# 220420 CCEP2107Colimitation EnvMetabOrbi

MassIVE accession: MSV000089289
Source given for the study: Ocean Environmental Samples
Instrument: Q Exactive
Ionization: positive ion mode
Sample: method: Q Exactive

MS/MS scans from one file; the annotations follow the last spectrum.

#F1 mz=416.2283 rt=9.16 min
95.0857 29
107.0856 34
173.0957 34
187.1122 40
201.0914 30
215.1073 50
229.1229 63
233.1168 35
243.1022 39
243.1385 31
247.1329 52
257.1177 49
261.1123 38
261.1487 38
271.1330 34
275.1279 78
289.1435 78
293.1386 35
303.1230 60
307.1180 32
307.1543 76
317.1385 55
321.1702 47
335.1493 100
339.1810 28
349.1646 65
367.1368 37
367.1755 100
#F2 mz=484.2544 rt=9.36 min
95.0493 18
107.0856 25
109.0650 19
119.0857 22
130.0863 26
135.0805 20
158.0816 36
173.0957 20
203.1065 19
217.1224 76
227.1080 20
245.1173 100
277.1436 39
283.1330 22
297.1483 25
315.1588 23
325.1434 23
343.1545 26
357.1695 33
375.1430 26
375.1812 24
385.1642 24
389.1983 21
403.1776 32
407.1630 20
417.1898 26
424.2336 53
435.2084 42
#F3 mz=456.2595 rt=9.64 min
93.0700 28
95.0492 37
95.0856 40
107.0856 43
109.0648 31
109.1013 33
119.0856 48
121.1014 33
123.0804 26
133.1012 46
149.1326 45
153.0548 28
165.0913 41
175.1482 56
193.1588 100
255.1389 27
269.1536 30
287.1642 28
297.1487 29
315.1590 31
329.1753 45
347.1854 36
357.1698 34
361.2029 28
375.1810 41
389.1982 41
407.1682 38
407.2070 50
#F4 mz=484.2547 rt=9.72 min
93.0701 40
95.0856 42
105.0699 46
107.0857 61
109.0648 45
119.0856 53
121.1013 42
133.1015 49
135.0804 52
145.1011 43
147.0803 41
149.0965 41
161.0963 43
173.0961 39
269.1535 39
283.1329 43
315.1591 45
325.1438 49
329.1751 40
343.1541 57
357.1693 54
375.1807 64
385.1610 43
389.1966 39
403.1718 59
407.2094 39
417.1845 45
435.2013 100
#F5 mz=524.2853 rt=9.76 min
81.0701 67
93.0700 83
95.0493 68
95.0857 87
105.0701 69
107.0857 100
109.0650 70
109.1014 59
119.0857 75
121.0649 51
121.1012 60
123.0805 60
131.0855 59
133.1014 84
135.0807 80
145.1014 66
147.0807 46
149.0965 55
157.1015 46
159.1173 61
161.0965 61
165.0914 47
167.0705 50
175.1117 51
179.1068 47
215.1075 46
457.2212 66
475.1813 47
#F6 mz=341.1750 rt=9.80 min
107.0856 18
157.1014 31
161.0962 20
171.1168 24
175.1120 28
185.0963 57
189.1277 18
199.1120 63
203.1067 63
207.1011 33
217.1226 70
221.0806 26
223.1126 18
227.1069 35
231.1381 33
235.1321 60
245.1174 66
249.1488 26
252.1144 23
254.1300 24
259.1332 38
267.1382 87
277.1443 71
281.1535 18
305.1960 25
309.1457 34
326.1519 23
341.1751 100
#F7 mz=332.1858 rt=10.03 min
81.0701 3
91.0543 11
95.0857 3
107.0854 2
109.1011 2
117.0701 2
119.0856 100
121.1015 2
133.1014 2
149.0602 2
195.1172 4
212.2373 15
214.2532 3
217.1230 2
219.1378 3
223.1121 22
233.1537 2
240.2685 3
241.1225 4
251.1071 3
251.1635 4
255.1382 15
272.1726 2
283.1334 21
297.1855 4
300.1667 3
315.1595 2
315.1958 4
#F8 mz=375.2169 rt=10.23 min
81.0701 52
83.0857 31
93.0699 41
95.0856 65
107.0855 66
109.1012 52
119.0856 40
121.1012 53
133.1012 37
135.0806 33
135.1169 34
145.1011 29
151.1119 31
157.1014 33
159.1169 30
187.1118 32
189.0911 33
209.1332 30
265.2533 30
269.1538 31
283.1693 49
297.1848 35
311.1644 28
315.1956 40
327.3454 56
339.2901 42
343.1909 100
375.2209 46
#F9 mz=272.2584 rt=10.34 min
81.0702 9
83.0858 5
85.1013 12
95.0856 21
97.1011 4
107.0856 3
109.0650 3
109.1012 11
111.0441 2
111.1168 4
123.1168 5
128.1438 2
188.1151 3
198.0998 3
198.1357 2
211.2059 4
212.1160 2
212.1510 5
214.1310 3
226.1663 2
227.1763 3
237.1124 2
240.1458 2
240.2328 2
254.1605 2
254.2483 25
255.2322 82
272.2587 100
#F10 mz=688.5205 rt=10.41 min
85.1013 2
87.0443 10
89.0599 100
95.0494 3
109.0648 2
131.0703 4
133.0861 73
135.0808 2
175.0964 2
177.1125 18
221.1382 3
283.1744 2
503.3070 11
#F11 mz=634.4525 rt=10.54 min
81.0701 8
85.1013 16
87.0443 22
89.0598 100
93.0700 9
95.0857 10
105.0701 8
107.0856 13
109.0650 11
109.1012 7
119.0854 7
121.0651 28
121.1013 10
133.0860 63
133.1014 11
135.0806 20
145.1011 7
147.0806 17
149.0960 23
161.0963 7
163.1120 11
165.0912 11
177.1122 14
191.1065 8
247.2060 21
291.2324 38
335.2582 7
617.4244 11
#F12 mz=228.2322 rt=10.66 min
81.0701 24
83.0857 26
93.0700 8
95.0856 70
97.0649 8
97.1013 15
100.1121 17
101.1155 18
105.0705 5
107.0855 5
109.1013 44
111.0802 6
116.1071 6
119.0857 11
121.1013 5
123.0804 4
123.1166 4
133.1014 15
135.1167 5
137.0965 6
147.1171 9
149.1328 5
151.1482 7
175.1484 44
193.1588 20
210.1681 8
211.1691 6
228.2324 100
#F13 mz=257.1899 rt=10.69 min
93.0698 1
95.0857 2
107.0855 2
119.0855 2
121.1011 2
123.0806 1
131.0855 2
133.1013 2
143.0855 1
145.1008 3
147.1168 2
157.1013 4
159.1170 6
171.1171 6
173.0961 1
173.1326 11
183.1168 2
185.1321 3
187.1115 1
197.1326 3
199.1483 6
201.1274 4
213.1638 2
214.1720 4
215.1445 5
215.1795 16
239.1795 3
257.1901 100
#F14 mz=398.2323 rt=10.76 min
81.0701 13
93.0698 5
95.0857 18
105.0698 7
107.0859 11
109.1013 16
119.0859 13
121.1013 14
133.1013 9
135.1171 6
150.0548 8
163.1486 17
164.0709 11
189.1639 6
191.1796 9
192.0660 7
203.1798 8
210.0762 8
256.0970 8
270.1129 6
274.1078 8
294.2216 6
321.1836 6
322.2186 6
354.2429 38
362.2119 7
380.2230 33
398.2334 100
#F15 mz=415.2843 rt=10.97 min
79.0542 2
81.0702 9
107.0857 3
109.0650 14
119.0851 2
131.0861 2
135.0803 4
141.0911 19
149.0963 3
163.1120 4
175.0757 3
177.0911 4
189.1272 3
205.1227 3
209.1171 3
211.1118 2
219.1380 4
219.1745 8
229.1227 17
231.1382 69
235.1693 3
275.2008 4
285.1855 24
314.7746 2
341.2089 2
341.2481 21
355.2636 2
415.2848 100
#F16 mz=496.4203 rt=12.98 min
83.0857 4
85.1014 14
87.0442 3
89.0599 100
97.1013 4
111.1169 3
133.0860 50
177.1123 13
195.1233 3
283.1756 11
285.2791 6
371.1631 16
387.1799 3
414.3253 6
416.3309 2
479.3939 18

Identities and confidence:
F1 (416.2283): C20H34NO8+; most likely C20H30O8 as [M+NH4]+. No structure assigned. Estimated probability 0.98.
Peaks:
367.1755 = C19H27O7+ (loss of CH7NO)
349.1646 = C19H25O6+ (loss of CH9NO2)
339.1810 = C18H27O6+ (loss of C2H7NO2)
335.1493 = C18H23O6+ (loss of C2H11NO2)
321.1702 = C18H25O5+ (loss of C2H9NO3)
317.1385 = C18H21O5+ (loss of C2H13NO3)
307.1543 = C17H23O5+ (loss of C3H11NO3)
303.1230 = C17H19O5+ (loss of C3H15NO3)
289.1435 = C17H21O4+ (loss of C3H13NO4)
271.1330 = C17H19O3+ (loss of C3H15NO5)
215.1073 = C14H15O2+
201.0914 = C13H13O2+
187.1122 = C13H15O+
173.0957 = C12H13O+
107.0856 = C8H11+
95.0857 = C7H11+
F2 (484.2544): Ion formula C24H38NO9+; adduct and structure open. Estimated probability 0.98.
Peaks:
424.2336 = C22H34NO7+ (loss of C2H4O2)
385.1642 = C22H25O6+ (loss of C2H13NO3)
375.1812 = C21H27O6+ (loss of C3H11NO3)
357.1695 = C21H25O5+ (loss of C3H13NO4)
277.1436 = C16H21O4+
245.1173 = C15H17O3+
217.1224 = C14H17O2+
203.1065 = C13H15O2+
173.0957 = C12H13O+
158.0816 = C7H12NO3+
135.0805 = C9H11O+
119.0857 = C9H11+
109.0650 = C7H9O+
107.0856 = C8H11+
95.0493 = C6H7O+
F3 (456.2595): C23H38NO8+; most likely C23H34O8 as [M+NH4]+. No structure assigned.
Peaks:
407.2070 = C22H31O7+ (loss of CH7NO)
375.1810 = C21H27O6+ (loss of C2H11NO2)
357.1698 = C21H25O5+ (loss of C2H13NO3)
347.1854 = C20H27O5+ (loss of C3H11NO3)
329.1753 = C20H25O4+ (loss of C3H13NO4)
193.1588 = C13H21O+
175.1482 = C13H19+
165.0913 = C10H13O2+
153.0548 = C8H9O3+
149.1326 = C11H17+
133.1012 = C10H13+
123.0804 = C8H11O+
121.1014 = C9H13+
119.0856 = C9H11+
109.1013 = C8H13+
109.0648 = C7H9O+
107.0856 = C8H11+
95.0856 = C7H11+
95.0492 = C6H7O+
93.0700 = C7H9+
F4 (484.2547): C24H38NO9+; most likely C24H34O9 as [M+NH4]+. No structure assigned.
Peaks:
435.2013 = C23H31O8+ (loss of CH7NO)
389.1966 = C22H29O6+ (loss of C2H9NO3)
375.1807 = C21H27O6+ (loss of C3H11NO3)
357.1693 = C21H25O5+ (loss of C3H13NO4)
173.0961 = C12H13O+
161.0963 = C11H13O+
149.0965 = C10H13O+
147.0803 = C10H11O+
145.1011 = C11H13+
135.0804 = C9H11O+
133.1015 = C10H13+
121.1013 = C9H13+
119.0856 = C9H11+
109.0648 = C7H9O+
107.0857 = C8H11+
105.0699 = C8H9+
95.0856 = C7H11+
93.0701 = C7H9+
F5 (524.2853): C27H42NO9+; most likely C27H38O9 as [M+NH4]+. No structure assigned. Estimated probability 0.95.
Chance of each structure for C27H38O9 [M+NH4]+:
14% Terretonin G, C=C1CC2C3(C)CCC(=O)C(C)(C)C3C(=O)C(O)C2(C)C(C(=O)OC)C1(C)C(=O)C(C)(O)C(=O)OC
10% Terreusterpene A, COC(=O)C1C2(C)C(O)C(=O)C3C(C)(C)C(=O)CCC3(C)C2CC2(C)OC(C)(C(=O)OC)C(=O)C12C
76% not listed
Peaks:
457.2212 = C26H33O7+ (loss of CH9NO2)
215.1075 = C14H15O2+
179.1068 = C11H15O2+
175.1117 = C12H15O+
167.0705 = C9H11O3+
165.0914 = C10H13O2+
161.0965 = C11H13O+
159.1173 = C12H15+
157.1015 = C12H13+
149.0965 = C10H13O+
147.0807 = C10H11O+
145.1014 = C11H13+
135.0807 = C9H11O+
133.1014 = C10H13+
131.0855 = C10H11+
123.0805 = C8H11O+
121.1012 = C9H13+
121.0649 = C8H9O+
119.0857 = C9H11+
109.1014 = C8H13+
109.0650 = C7H9O+
107.0857 = C8H11+
105.0701 = C8H9+
95.0857 = C7H11+
95.0493 = C6H7O+
93.0700 = C7H9+
81.0701 = C6H9+
F6 (341.1750): Ion formula C21H25O4+; adduct and structure open. Estimated probability 1.00.
Peaks:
341.1751 = precursor
326.1519 = C20H22O4+•
281.1535 = C19H21O2+ (loss of C2H4O2)
277.1443 = C16H21O4+ (loss of C5H4)
267.1382 = C18H19O2+ (loss of C3H6O2)
259.1332 = C16H19O3+ (loss of C5H6O)
254.1300 = C17H18O2+•
252.1144 = C17H16O2+•
249.1488 = C15H21O3+ (loss of C6H4O)
245.1174 = C15H17O3+ (loss of C6H8O)
231.1381 = C15H19O2+ (loss of C6H6O2)
227.1069 = C15H15O2+ (loss of C6H10O2)
223.1126 = C16H15O+ (loss of C5H10O3)
221.0806 = C12H13O4+ (loss of C9H12)
217.1226 = C14H17O2+ (loss of C7H8O2)
207.1011 = C12H15O3+ (loss of C9H10O)
203.1067 = C13H15O2+ (loss of C8H10O2)
199.1120 = C14H15O+ (loss of C7H10O3)
189.1277 = C13H17O+ (loss of C8H8O3)
185.0963 = C13H13O+ (loss of C8H12O3)
175.1120 = C12H15O+ (loss of C9H10O3)
171.1168 = C13H15+ (loss of C8H10O4)
161.0962 = C11H13O+ (loss of C10H12O3)
157.1014 = C12H13+ (loss of C9H12O4)
107.0856 = C8H11+
F7 (332.1858): C19H26NO4+; most likely C19H22O4 as [M+NH4]+. No structure assigned.
Peaks:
283.1334 = C18H19O3+ (loss of CH7NO)
255.1382 = C17H19O2+ (loss of C2H7NO2)
223.1121 = C16H15O+ (loss of C3H11NO3)
119.0856 = C9H11+
91.0543 = C7H7+
F8 (375.2169): Ion formula C22H31O5+; adduct and structure open. Estimated probability 1.00.
Peaks:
375.2209 = precursor
343.1909 = C21H27O4+ (loss of CH4O)
315.1956 = C20H27O3+ (loss of C2H4O2)
311.1644 = C20H23O3+ (loss of C2H8O2)
297.1848 = C20H25O2+ (loss of C2H6O3)
283.1693 = C19H23O2+ (loss of C3H8O3)
269.1538 = C18H21O2+ (loss of C4H10O3)
209.1332 = C16H17+ (loss of C6H14O5)
189.0911 = C12H13O2+ (loss of C10H18O3)
187.1118 = C13H15O+ (loss of C9H16O4)
159.1169 = C12H15+
157.1014 = C12H13+
151.1119 = C10H15O+
145.1011 = C11H13+
135.1169 = C10H15+
135.0806 = C9H11O+
133.1012 = C10H13+
121.1012 = C9H13+
119.0856 = C9H11+
109.1012 = C8H13+
107.0855 = C8H11+
95.0856 = C7H11+
93.0699 = C7H9+
83.0857 = C6H11+
81.0701 = C6H9+
F9 (272.2584): [M+H]+ of C16H33NO2. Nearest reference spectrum Myristoyl Ethanolamide, CCCCCCCCCCCCCC(=O)NCCO; the fit is partial, so an isomer is as likely. In shorthand, NAE 14:0. Branching and double-bond position are not determined by this spectrum. Compound class: Organic nitrogen compounds > Organonitrogen compounds.
Peaks:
272.2587 = precursor
255.2322 = C16H31O2+ (loss of NH3)
254.2483 = C16H32NO+ (loss of H2O)
211.2059 = C14H27O+ (loss of C2H7NO)
123.1168 = C9H15+ (loss of C7H19NO2)
111.1168 = C8H15+ (loss of C8H19NO2)
109.1012 = C8H13+ (loss of C8H21NO2)
97.1011 = C7H13+ (loss of C9H21NO2)
95.0856 = C7H11+ (loss of C9H23NO2)
85.1013 = C6H13+ (loss of C10H21NO2)
83.0858 = C6H11+ (loss of C10H23NO2)
81.0702 = C6H9+ (loss of C10H25NO2)
F10 (688.5205): C34H74NO12+; most likely C34H70O12 as [M+NH4]+. No structure assigned. Class: Organooxygen compounds.
Chance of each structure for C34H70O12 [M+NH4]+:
36% CCCCCCCCCCCCOCCOCCOCCOCCOCCOCCOCCOCCOCCOCCOCCO
4% CCCCCCCCCCC(C)OCCOCCOCCOCCOCCOCCOCCOCCOCCOCCOCCO (in silico)
60% not listed
Peaks:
503.3070 = C22H47O12+ (loss of C12H27N)
177.1125 = C8H17O4+
133.0861 = C6H13O3+
89.0599 = C4H9O2+
87.0443 = C4H7O2+
F11 (634.4525): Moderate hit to Nonoxynol-9, CCCCCCCCCc1ccc(OCCOCCOCCOCCOCCOCCOCCOCCOCCO)cc1; C33H60O10 as [M+NH4]+. The formula is firmer than the structure.
Peaks:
335.2582 = C21H35O3+
291.2324 = C19H31O2+
247.2060 = C17H27O+
191.1065 = C12H15O2+
177.1122 = C8H17O4+
165.0912 = C10H13O2+
163.1120 = C11H15O+
149.0960 = C10H13O+
147.0806 = C10H11O+
135.0806 = C9H11O+
133.0860 = C6H13O3+
121.0651 = C8H9O+
119.0854 = C9H11+
93.0700 = C7H9+
89.0598 = C4H9O2+
87.0443 = C4H7O2+
85.1013 = C6H13+
F12 (228.2322): C14H30NO+; most likely C14H29NO as [M+H]+. No structure assigned.
Chance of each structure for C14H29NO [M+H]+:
27% 2-aminotetradec-3-en-1-ol, CCCCCCCCCCC=CC(N)CO
73% not listed
Peaks:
228.2324 = precursor
151.1482 = C11H19+ (loss of C3H11NO)
123.1166 = C9H15+ (loss of C5H15NO)
121.1013 = C9H13+ (loss of C5H17NO)
116.1071 = C6H14NO+ (loss of C8H16)
111.0802 = C7H11O+ (loss of C7H19N)
109.1013 = C8H13+ (loss of C6H17NO)
107.0855 = C8H11+ (loss of C6H19NO)
100.1121 = C6H14N+ (loss of C8H16O)
97.1013 = C7H13+ (loss of C7H17NO)
97.0649 = C6H9O+ (loss of C8H21N)
95.0856 = C7H11+ (loss of C7H19NO)
93.0700 = C7H9+ (loss of C7H21NO)
83.0857 = C6H11+ (loss of C8H19NO)
81.0701 = C6H9+ (loss of C8H21NO)
F13 (257.1899): Ion formula C18H25O+; adduct and structure open. Class: Prenol lipids. Estimated probability 1.00.
Peaks:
257.1901 = precursor
239.1795 = C18H23+ (loss of H2O)
215.1795 = C16H23+ (loss of C2H2O)
214.1720 = C16H22+•
213.1638 = C16H21+ (loss of C2H4O)
201.1274 = C14H17O+ (loss of C4H8)
199.1483 = C15H19+ (loss of C3H6O)
197.1326 = C15H17+ (loss of C3H8O)
187.1115 = C13H15O+ (loss of C5H10)
185.1321 = C14H17+ (loss of C4H8O)
183.1168 = C14H15+ (loss of C4H10O)
173.1326 = C13H17+ (loss of C5H8O)
173.0961 = C12H13O+ (loss of C6H12)
171.1171 = C13H15+ (loss of C5H10O)
159.1170 = C12H15+ (loss of C6H10O)
157.1013 = C12H13+ (loss of C6H12O)
147.1168 = C11H15+ (loss of C7H10O)
145.1008 = C11H13+ (loss of C7H12O)
143.0855 = C11H11+ (loss of C7H14O)
133.1013 = C10H13+ (loss of C8H12O)
131.0855 = C10H11+ (loss of C8H14O)
123.0806 = C8H11O+ (loss of C10H14)
121.1011 = C9H13+ (loss of C9H12O)
119.0855 = C9H11+ (loss of C9H14O)
107.0855 = C8H11+ (loss of C10H14O)
95.0857 = C7H11+ (loss of C11H14O)
93.0698 = C7H9+ (loss of C11H16O)
F14 (398.2323): Ion formula C24H32NO4+; adduct and structure open. Estimated probability 0.99.
Peaks:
398.2334 = precursor
380.2230 = C24H30NO3+ (loss of H2O)
362.2119 = C24H28NO2+ (loss of 2 H2O)
354.2429 = C23H32NO2+ (loss of CO2)
294.2216 = C21H28N+ (loss of C3H4O4)
274.1078 = C15H16NO4+ (loss of C9H16)
270.1129 = C16H16NO3+ (loss of C8H16O)
256.0970 = C15H14NO3+ (loss of C9H18O)
210.0762 = C10H12NO4+ (loss of C14H20)
203.1798 = C15H23+ (loss of C9H9NO4)
192.0660 = C10H10NO3+
191.1796 = C14H23+
189.1639 = C14H21+
164.0709 = C9H10NO2+
163.1486 = C12H19+
150.0548 = C8H8NO2+
135.1171 = C10H15+
133.1013 = C10H13+
121.1013 = C9H13+
119.0859 = C9H11+
109.1013 = C8H13+
107.0859 = C8H11+
105.0698 = C8H9+
95.0857 = C7H11+
93.0698 = C7H9+
81.0701 = C6H9+
F15 (415.2843): Ion formula C26H39O4+; adduct and structure open.
Peaks:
415.2848 = precursor
341.2481 = C23H33O2+ (loss of C3H6O2)
285.1855 = C19H25O2+ (loss of C7H14O2)
275.2008 = C18H27O2+ (loss of C8H12O2)
235.1693 = C15H23O2+ (loss of C11H16O2)
231.1382 = C15H19O2+ (loss of C11H20O2)
229.1227 = C15H17O2+ (loss of C11H22O2)
219.1745 = C15H23O+ (loss of C11H16O3)
219.1380 = C14H19O2+ (loss of C12H20O2)
209.1171 = C12H17O3+
205.1227 = C13H17O2+
189.1272 = C13H17O+
177.0911 = C11H13O2+
175.0757 = C11H11O2+
163.1120 = C11H15O+
149.0963 = C10H13O+
141.0911 = C8H13O2+
135.0803 = C9H11O+
109.0650 = C7H9O+
107.0857 = C8H11+
81.0702 = C6H9+
F16 (496.4203): C26H58NO7+; most likely C26H54O7 as [M+NH4]+. No structure assigned. Class: Organooxygen compounds. Estimated probability 0.99.
Chance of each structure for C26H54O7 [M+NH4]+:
53% 3,6,9,12,15,18-Hexaoxadotriacontan-1-ol, CCCCCCCCCCCCCCOCCOCCOCCOCCOCCOCCO
47% not listed
Peaks:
479.3939 = C26H55O7+ (loss of NH3)
283.1756 = C12H27O7+
97.1013 = C7H13+
85.1014 = C6H13+
83.0857 = C6H11+
